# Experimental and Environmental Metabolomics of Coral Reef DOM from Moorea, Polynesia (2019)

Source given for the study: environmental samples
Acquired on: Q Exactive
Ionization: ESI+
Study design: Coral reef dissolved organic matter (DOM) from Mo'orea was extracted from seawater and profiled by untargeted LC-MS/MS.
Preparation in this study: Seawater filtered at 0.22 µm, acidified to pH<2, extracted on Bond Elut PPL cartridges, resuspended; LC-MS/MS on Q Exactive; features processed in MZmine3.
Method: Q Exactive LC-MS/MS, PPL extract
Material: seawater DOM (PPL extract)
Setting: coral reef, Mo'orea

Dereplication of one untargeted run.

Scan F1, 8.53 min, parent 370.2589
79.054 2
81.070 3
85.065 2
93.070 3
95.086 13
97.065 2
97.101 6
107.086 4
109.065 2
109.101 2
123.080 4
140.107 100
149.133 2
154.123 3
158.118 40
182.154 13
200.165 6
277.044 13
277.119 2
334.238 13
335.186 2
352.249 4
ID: C20H36NO5+; most likely C20H35NO5 as [M+H]+. No structure assigned.
Annotated peaks: 352.249 C20H34NO4+ (loss of H2O); 334.238 C20H32NO3+ (loss of 2 H2O); 200.165 C11H22NO2+ (loss of C9H14O3); 182.154 C11H20NO+ (loss of C9H16O4); 158.118 C8H16NO2+; 140.107 C8H14NO+; 123.080 C8H11O+; 97.101 C7H13+; 95.086 C7H11+

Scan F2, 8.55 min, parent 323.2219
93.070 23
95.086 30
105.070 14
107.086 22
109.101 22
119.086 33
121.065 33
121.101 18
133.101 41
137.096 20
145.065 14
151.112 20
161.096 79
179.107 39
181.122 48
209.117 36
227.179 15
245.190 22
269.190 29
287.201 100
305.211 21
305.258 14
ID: C19H31O4+; most likely C19H30O4 as [M+H]+. No structure assigned.
Annotated peaks: 305.211 C19H29O3+ (loss of H2O); 287.201 C19H27O2+ (loss of 2 H2O); 269.190 C19H25O+ (loss of 3 H2O); 245.190 C17H25O+ (loss of C2H6O3); 227.179 C17H23+ (loss of C2H8O4); 209.117 C12H17O3+ (loss of C7H14O); 181.122 C11H17O2+ (loss of C8H14O2); 179.107 C11H15O2+ (loss of C8H16O2); 161.096 C11H13O+ (loss of C8H18O3); 151.112 C10H15O+ (loss of C9H16O3); 145.065 C10H9O+ (loss of C9H22O3); 137.096 C9H13O+ (loss of C10H18O3); 133.101 C10H13+ (loss of C9H18O4); 121.101 C9H13+; 121.065 C8H9O+; 119.086 C9H11+; 109.101 C8H13+; 107.086 C8H11+; 105.070 C8H9+; 95.086 C7H11+; 93.070 C7H9+

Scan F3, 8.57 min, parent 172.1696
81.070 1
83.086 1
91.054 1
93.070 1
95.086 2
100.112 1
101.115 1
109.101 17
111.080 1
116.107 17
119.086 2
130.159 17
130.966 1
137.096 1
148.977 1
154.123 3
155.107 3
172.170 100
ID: C10H22NO+; most likely C10H21NO as [M+H]+. No structure assigned.
Possible structures for C10H21NO [M+H]+ (probability): 0.14 N,N-Dibutylacetamide, CCCCN(CCCC)C(C)=O; 0.86 something else
Annotated peaks: 172.170 C10H22NO+ precursor; 130.159 C8H20N+ (loss of C2H2O); 116.107 C6H14NO+ (loss of C4H8); 109.101 C8H13+ (loss of C2H9NO); 100.112 C6H14N+ (loss of C4H8O); 95.086 C7H11+ (loss of C3H11NO); 81.070 C6H9+ (loss of C4H13NO)

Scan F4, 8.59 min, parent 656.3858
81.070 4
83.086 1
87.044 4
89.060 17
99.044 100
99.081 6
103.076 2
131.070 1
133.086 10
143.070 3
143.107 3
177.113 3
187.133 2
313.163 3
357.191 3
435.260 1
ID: C30H58NO14+; most likely C30H54O14 as [M+NH4]+. No structure assigned. Likely class: Carboxylic acids and derivatives.
Annotated peaks: 133.086 C6H13O3+; 99.081 C6H11O+; 99.044 C5H7O2+; 89.060 C4H9O2+; 81.070 C6H9+

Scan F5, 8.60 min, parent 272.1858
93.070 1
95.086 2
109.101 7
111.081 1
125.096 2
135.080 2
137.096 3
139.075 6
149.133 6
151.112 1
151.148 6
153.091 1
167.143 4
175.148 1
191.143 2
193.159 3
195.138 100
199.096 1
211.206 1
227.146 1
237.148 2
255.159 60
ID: Composition C14H26NO4+; not identified further.
Annotated peaks: 255.159 C14H23O4+ (loss of NH3); 195.138 C12H19O2+ (loss of C2H7NO2); 167.143 C11H19O+ (loss of C3H7NO3); 151.148 C11H19+ (loss of C3H7NO4); 149.133 C11H17+ (loss of C3H9NO4); 139.075 C8H11O2+ (loss of C6H15NO2); 109.101 C8H13+ (loss of C6H13NO4)

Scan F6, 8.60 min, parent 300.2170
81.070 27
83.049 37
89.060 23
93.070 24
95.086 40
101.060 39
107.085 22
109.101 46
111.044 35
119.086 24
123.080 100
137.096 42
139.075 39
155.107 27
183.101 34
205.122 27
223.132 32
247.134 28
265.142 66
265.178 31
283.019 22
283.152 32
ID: C16H30NO4+; most likely C16H26O4 as [M+NH4]+. No structure assigned.
Annotated peaks: 223.132 C13H19O3+ (loss of C3H11NO); 205.122 C13H17O2+ (loss of C3H13NO2); 183.101 C10H15O3+ (loss of C6H15NO); 155.107 C9H15O2+ (loss of C7H15NO2); 139.075 C8H11O2+ (loss of C8H19NO2); 137.096 C9H13O+ (loss of C7H17NO3); 123.080 C8H11O+ (loss of C8H19NO3); 119.086 C9H11+ (loss of C7H19NO4); 111.044 C6H7O2+ (loss of C10H23NO2); 109.101 C8H13+ (loss of C8H17NO4); 107.085 C8H11+ (loss of C8H19NO4); 101.060 C5H9O2+ (loss of C11H21NO2); 95.086 C7H11+; 93.070 C7H9+; 83.049 C5H7O+; 81.070 C6H9+

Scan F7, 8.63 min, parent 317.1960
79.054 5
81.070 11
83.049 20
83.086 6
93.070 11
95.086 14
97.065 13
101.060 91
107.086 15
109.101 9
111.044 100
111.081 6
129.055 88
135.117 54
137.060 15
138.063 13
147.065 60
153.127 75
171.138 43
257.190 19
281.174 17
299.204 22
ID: C16H29O6+; most likely C16H28O6 as [M+H]+. No structure assigned.
Annotated peaks: 281.174 C16H25O4+ (loss of 2 H2O); 171.138 C10H19O2+ (loss of C6H10O4); 153.127 C10H17O+ (loss of C6H12O5); 147.065 C6H11O4+ (loss of C10H18O2); 137.060 C8H9O2+ (loss of C8H20O4); 135.117 C10H15+ (loss of C6H14O6); 129.055 C6H9O3+ (loss of C10H20O3); 111.081 C7H11O+; 111.044 C6H7O2+; 109.101 C8H13+; 107.086 C8H11+; 101.060 C5H9O2+; 97.065 C6H9O+; 95.086 C7H11+; 93.070 C7H9+; 83.086 C6H11+; 83.049 C5H7O+; 81.070 C6H9+; 79.054 C6H7+

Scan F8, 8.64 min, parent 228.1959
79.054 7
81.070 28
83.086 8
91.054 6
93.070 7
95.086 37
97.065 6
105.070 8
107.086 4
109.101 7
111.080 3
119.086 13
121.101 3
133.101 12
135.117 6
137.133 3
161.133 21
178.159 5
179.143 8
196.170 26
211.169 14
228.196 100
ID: Composition C13H26NO2+; not identified further.
Annotated peaks: 228.196 C13H26NO2+ precursor; 211.169 C13H23O2+ (loss of NH3); 196.170 C12H22NO+ (loss of CH4O); 179.143 C12H19O+ (loss of CH7NO); 178.159 C12H20N+ (loss of CH6O2); 161.133 C12H17+ (loss of CH9NO2); 137.133 C10H17+ (loss of C3H9NO2); 135.117 C10H15+ (loss of C3H11NO2); 133.101 C10H13+ (loss of C3H13NO2); 121.101 C9H13+ (loss of C4H13NO2); 119.086 C9H11+ (loss of C4H15NO2); 111.080 C7H11O+ (loss of C6H15NO); 109.101 C8H13+ (loss of C5H13NO2); 107.086 C8H11+ (loss of C5H15NO2); 105.070 C8H9+ (loss of C5H17NO2); 97.065 C6H9O+ (loss of C7H17NO); 95.086 C7H11+ (loss of C6H15NO2); 93.070 C7H9+ (loss of C6H17NO2); 91.054 C7H7+ (loss of C6H19NO2); 83.086 C6H11+ (loss of C7H15NO2); 81.070 C6H9+ (loss of C7H17NO2); 79.054 C6H7+ (loss of C7H19NO2)
